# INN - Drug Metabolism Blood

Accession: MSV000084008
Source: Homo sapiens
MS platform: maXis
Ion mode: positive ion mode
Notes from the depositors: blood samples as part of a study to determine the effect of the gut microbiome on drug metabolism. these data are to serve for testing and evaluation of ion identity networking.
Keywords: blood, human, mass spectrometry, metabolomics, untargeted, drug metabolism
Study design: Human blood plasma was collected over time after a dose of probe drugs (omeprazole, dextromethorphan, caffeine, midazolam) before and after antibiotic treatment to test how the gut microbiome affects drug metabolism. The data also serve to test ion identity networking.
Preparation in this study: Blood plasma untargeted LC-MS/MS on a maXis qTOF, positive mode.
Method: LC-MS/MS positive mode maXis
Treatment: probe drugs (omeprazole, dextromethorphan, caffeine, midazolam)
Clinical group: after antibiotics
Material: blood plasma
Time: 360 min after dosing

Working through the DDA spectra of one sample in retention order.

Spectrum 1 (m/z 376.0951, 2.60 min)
strong (>30%): 228.0323 [C9H10NO4S+] 149.0713 [C8H9N2O+]
medium (5-30%): 331.1277 229.0228 210.0196 198.0794 194.9341 181.0721 179.0296 150.0720
weak (<5%): 288.9817 257.0712 227.9940 215.1348 209.0811 196.0630 182.0752 165.0891 164.9229 151.0779 150.8897 149.0306 135.0640 82.9449
What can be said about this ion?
C17H17N3O5S, [M+H]+: COc1ccc2[nH]c(S(=O)Cc3ncc(C(=O)O)c(OC)c3C)nc2c1 or an isomer (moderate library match).

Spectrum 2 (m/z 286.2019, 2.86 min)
strong (>30%): 286.2017 [C15H28NO4+ (precursor)] 85.0276 [C4H5O2+]
medium (5-30%): 263.8954 263.8572 247.0421 227.1267 [C12H19O4+ loss of C3H9N] 215.8916 145.1039
weak (<5%): 283.0824 279.8952 261.8932 258.1325 245.3025 244.8813 243.8801 237.0805 235.8701 228.1280 226.8851 207.8742 198.8370 197.9083 185.8811 145.8961 145.0190 144.1010 [C7H14NO2+] 139.8206 115.9285 113.0967 [C7H13O+] 97.0999 [C7H13+] 90.9735
Which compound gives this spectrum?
acylcarnitine; CAR 8:1; C15H27NO4; [M+H]+.

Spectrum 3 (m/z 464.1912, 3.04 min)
strong (>30%): 464.1929 [C23H30NO9+ (precursor)] 288.1586 [C17H22NO3+] 203.0691 [C12H11O3+]
medium (5-30%): 290.1594 [C13H24NO6+] 289.1628
weak (<5%): 457.3466 223.0515 204.0716 171.0432 [C11H7O2+] 90.0655
Identity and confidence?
Ion C23H30NO9+, likely [M+H]+ of C23H29NO9; structure open. Class: Organooxygen compounds.
Structure candidates for C23H29NO9 [M+H]+, most likely first: COc1cc(C=CC=CC(=O)N2CCCCC2)ccc1OC1OC(C(=O)O)C(O)C(O)C1O (in silico): 0.20; none of these: 0.80

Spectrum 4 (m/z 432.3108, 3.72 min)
strong (>30%): 415.3059 414.2992 [C26H40NO3+ loss of H2O]
medium (5-30%): 416.3039 396.0476 365.2272 358.2360 [C22H32NO3+ loss of C4H10O] 347.0240 339.2667 [C24H35O+ loss of C2H7NO3] 330.1355 321.2692 319.2141 304.1933 [C18H26NO3+] 295.2381 294.1906 293.7764 278.1797 260.8495 238.1476 229.1555 216.1819 215.1837 212.1300 [C11H18NO3+] 210.1096 205.1595 [C14H21O+] 201.1623 [C15H21+] 185.1276 177.1290 [C12H17O+] 173.1189 [C9H17O3+] 173.0973 [C12H13O+] 172.0956 [C8H14NO3+] 161.1299 159.1217 156.0945 135.1177 [C10H15+] 84.8949 76.0377 [C2H6NO2+]
Best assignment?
Composition C26H42NO4+; not identified further.

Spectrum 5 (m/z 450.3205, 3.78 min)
strong (>30%): 415.3049 414.3002 [C26H40NO3+ loss of 2 H2O]
medium (5-30%): 432.3058 [C26H42NO4+ loss of H2O] 416.3001 339.2679 [C24H35O+] 321.2588 [C24H33+] 306.2067 [C18H28NO3+] 304.1850 243.2143 185.1305 [C14H17+] 147.1184 [C11H15+]
weak (<5%): 429.3056 414.3730 396.2953 341.2679 [C20H37O4+] 333.2325 332.2227 [C20H30NO3+] 323.1932 295.2419 250.1410 245.1986 227.1776 215.1841 203.1833 201.1655 153.0292 150.1324 121.0974
Identity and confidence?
Glycoursodeoxycholic acid, CC(CCC(=O)NCC(=O)O)C1CCC2C3C(O)CC4CC(O)CCC4(C)C3CCC12C or a close isomer (C26H43NO5, [M+H]+).

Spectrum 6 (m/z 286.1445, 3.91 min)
strong (>30%): 286.1437 [C17H20NO3+ (precursor)] 201.0542 [C12H9O3+ loss of C5H11N]
medium (5-30%): 202.0610 173.0590 [C11H9O2+] 171.0439 [C11H7O2+] 143.0476 [C10H7O+] 136.0466 135.0427 [C8H7O2+]
weak (<5%): 215.1128 115.0537 [C9H7+]
Which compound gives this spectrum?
Neutral formula C17H19NO3 ([M+H]+); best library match Piperine, SMILES O=C(C=CC=Cc1ccc2c(c1)OCO2)N1CCCCC1. Class: Alkaloids and derivatives.

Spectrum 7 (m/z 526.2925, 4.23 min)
strong (>30%): 526.2937 [C27H45NO7P+ (precursor)] 524.2726 385.2727 [C25H37O3+]
medium (5-30%): 524.3593 509.2897 508.3166 508.2833 [C27H43NO6P+ loss of H2O] 503.9140 483.2336 482.2401 481.2259 479.1830 466.7823 464.2246 [C24H35NO6P+ loss of C3H10O] 463.2320 434.1054 404.2810 [C24H38NO4+] 387.2818 386.2747 358.2052 323.2432 315.2152 311.2299 263.1981 [C17H27O2+] 231.1197 215.1800 [C16H23+] 211.1424 198.1350 187.1498 [C14H19+] 173.0178 160.1281 145.1029 [C11H13+] 143.0840 [C11H11+] 142.0233 141.0674 [C4H14O3P+] 97.1013 [C7H13+]
Annotation?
Level 3: LPE 22:6 | C27H44NO7P | [M+H]+. The chain is known only by its carbons and double bonds.

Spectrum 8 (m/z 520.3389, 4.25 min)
strong (>30%): 520.3409 [C26H51NO7P+ (precursor)] 184.0730 [C5H15NO4P+]
medium (5-30%): 502.3273 [C26H49NO6P+ loss of H2O] 104.1059 [C5H14NO+]
weak (<5%): 503.3295 337.2702 258.1097 185.0747
What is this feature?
[M+H]+ of LPC 18:2, C26H50NO7P (rule-based lipid annotation).

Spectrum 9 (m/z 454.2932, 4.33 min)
strong (>30%): 454.2931 [C21H45NO7P+ (precursor)] 313.2731 [C19H37O3+]
medium (5-30%): 436.2790 [C21H43NO6P+ loss of H2O] 393.2430 [C19H38O6P+ loss of C2H7NO] 315.2736 314.2767
weak (<5%): 437.2816 394.2360 282.2846 198.0544 155.0090
Best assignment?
LPE 16:0, C21H44NO7P, [M+H]+; lysophosphatidylethanolamine by its class-specific fragments.

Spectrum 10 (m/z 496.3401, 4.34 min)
strong (>30%): 496.3418 [C24H51NO7P+ (precursor)] 184.0730 [C5H15NO4P+]
medium (5-30%): 478.3266 [C24H49NO6P+ loss of H2O] 104.1063 [C5H14NO+]
weak (<5%): 479.3356 185.0758 124.9993
Identity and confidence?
[M+H]+ of LPC 16:0, C24H50NO7P (rule-based lipid annotation).

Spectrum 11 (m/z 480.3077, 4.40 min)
strong (>30%): 480.3095 [C23H47NO7P+ (precursor)] 339.2906 [C21H39O3+]
medium (5-30%): 463.3046 462.3033 [C23H45NO6P+ loss of H2O] 340.2932 308.2931 [C20H38NO+] 173.0203 [C3H10O6P+]
weak (<5%): 464.3391 419.2794 419.2367 337.2769 308.1671 299.1375 263.1673 216.0625 155.0126 91.0534 [C7H7+]
Annotation?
Fragments are those of a lysophosphatidylethanolamine. Mass fits LPE 18:1, C23H46NO7P, as [M+H]+.

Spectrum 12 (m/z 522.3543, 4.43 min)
strong (>30%): 522.3575 [C26H53NO7P+ (precursor)] 184.0733 [C5H15NO4P+]
medium (5-30%): 504.3412 [C26H51NO6P+ loss of H2O] 104.1061 [C5H14NO+]
weak (<5%): 505.3575 505.2744 293.2160 258.1122 185.0755
Best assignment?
LPC 18:1, C26H52NO7P, [M+H]+; lysophosphatidylcholine by its class-specific fragments.

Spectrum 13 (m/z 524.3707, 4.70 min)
strong (>30%): 524.3725 [C26H55NO7P+ (precursor)] 184.0731 [C5H15NO4P+]
medium (5-30%): 506.3621 [C26H53NO6P+ loss of H2O] 104.1059 [C5H14NO+]
weak (<5%): 507.3699 185.0766
Best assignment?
[M+H]+ of LPC 18:0, C26H54NO7P (rule-based lipid annotation).

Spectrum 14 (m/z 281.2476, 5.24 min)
strong (>30%): 263.2338 245.2273 [C18H29+ loss of 2 H2O] 147.1167 [C11H15+] 137.0957 [C9H13O+] 97.0993 [C7H13+]
medium (5-30%): 265.2480 262.9980 259.0767 248.2447 239.1464 220.2171 219.2111 [C16H27+ loss of C2H6O2] 211.1701 [C13H23O2+ loss of C5H10] 189.1624 181.1554 176.1519 167.1815 167.1413 [C11H19O+] 165.1695 165.1247 155.0025 151.1512 141.0887 135.1147 133.1001 [C10H13+] 125.1311 [C9H17+] 124.1200 123.1186 [C9H15+] 112.1193 111.1170 [C8H15+] 109.0998 [C8H13+] 107.0859 [C8H11+] 86.0608 85.0920 83.0834 81.0688 [C6H9+]
What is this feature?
Composition C18H33O2+; not identified further.

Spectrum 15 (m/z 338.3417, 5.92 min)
strong (>30%): 338.3420 [C22H44NO+ (precursor)]
medium (5-30%): 321.3152 [C22H41O+ loss of NH3] 303.3056 [C22H39+ loss of H2O + NH3] 97.1007 [C7H13+]
weak (<5%): 322.3206 268.2637 [C17H34NO+ loss of C5H10] 254.2483 [C16H32NO+ loss of C6H12] 240.2315 [C15H30NO+ loss of C7H14] 226.2175 [C14H28NO+] 207.2105 205.1949 198.1867 [C12H24NO+] 184.1703 [C11H22NO+] 177.1632 [C13H21+] 170.1546 [C10H20NO+] 167.1438 163.1486 [C12H19+] 156.1384 [C9H18NO+] 149.1329 [C11H17+] 142.1214 [C8H16NO+] 139.1106 [C9H15O+] 135.1160 [C10H15+] 128.1063 [C7H14NO+] 125.1307 [C9H17+] 125.0962 [C8H13O+] 123.1159 [C9H15+] 121.1001 [C9H13+] 114.0910 [C6H12NO+] 111.1161 [C8H15+] 111.0800 [C7H11O+] 100.0744 [C5H10NO+] 97.0639 [C6H9O+] 95.0858 [C7H11+] 85.0992 83.0862 [C6H11+] 81.0694 [C6H9+]
Which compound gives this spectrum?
C22H43NO, seen as [M+H]+: FA 22:1 amide. (fatty acid amide)

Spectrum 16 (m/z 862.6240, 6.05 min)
strong (>30%): 520.5087 [C34H66NO2+] 264.2672 [C18H34N+]
medium (5-30%): 846.6144 845.6195 844.6310 695.3654 682.5549 539.5361 538.5178 [C34H68NO3+] 521.5161 502.4987 [C34H64NO+] 282.2794 [C18H36NO+] 265.2715
weak (<5%): 862.6239 [C46H88NO13+ (precursor)] 848.0361 844.5532 827.2829 817.3884 795.3397 595.1758 580.3906 561.4757 546.5059 520.3598 519.3481 490.5053 417.3475 252.2692 [C17H34N+] 235.2357 211.2056
Annotation?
Level 3: C46H87NO13 | [M+H]+ | Hex2Cer 18:1;O2/16:0 or isomer.

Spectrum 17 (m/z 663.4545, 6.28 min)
strong (>30%): 663.4590 [C42H64O4P+ (precursor)] 607.3900 [C38H56O4P+ loss of C4H8] 551.3309 [C34H48O4P+] 495.2676 [C30H40O4P+]
medium (5-30%): 661.4667 627.4105 626.4191 625.4756 625.4131 624.4618 623.4756 608.3916 552.3304 496.2667 440.2073 439.1971 384.1513 383.1376 [C22H24O4P+] 80.9467
weak (<5%): 661.3143 660.4379 646.4277 622.4146 605.4390 580.7214 553.3515 553.3179 539.2654 495.4317 385.1625 367.1884 344.1640 343.2423 328.0849 323.1849 83.0465
What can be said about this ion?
[M+H]+ of C42H63O4P. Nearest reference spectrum Tris(2,4-di-tert-butylphenyl)phosphate, CC(C)(C)c1ccc(OP(=O)(Oc2ccc(C(C)(C)C)cc2C(C)(C)C)Oc2ccc(C(C)(C)C)cc2C(C)(C)C)c(C(C)(C)C)c1; the fit is partial, so an isomer is as likely. (Organic phosphoric acids and derivatives)

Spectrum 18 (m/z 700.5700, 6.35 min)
strong (>30%): 683.5659 682.5687 [C40H76NO7+ loss of H2O] 521.5137 [C38H65+] 520.5068 [C34H66NO2+] 264.2686 [C18H34N+]
medium (5-30%): 697.5272 684.5732 645.4413 538.5354 [C38H68N+] 522.5129 522.4632 503.5045 502.4928 [C34H64NO+] 490.4994 [C33H64NO+] 283.2786 282.2798 [C18H36NO+] 265.2674 190.9025 124.0874
weak (<5%): 698.1177 655.9791 646.4421 627.3743 598.3034 546.6266 534.6503 521.6503 505.6755 463.3672 387.2190 369.7853 323.1939 267.2727 265.0507 211.2011 176.0640
Identity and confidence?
[M+H]+ of HexCer 18:1;O2/16:0, C40H77NO8 (rule-based lipid annotation).

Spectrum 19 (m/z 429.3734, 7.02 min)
strong (>30%): 429.3727 [C29H49O2+ (precursor)] 165.0918 [C10H13O2+]
medium (5-30%): 427.3198 414.3499 401.3491 387.3229 [C26H43O2+ loss of C3H6] 318.2525 303.2290 [C20H31O2+] 275.1961 205.1215 [C13H17O2+] 191.0989 179.1065 [C11H15O2+] 170.1913 166.0970 164.1136 163.1167 151.1502 85.1027 [C6H13+] 80.9460
weak (<5%): 386.9887 384.8584 373.3267 369.0149 336.8833 329.0793 272.2195 247.1095 244.9769 220.1374 219.1373 [C14H19O2+] 165.1665 164.0822 149.0976 [C10H13O+] 135.0812 [C9H11O+] 121.0990 97.0972
Which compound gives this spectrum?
Composition C29H49O2+; not identified further.
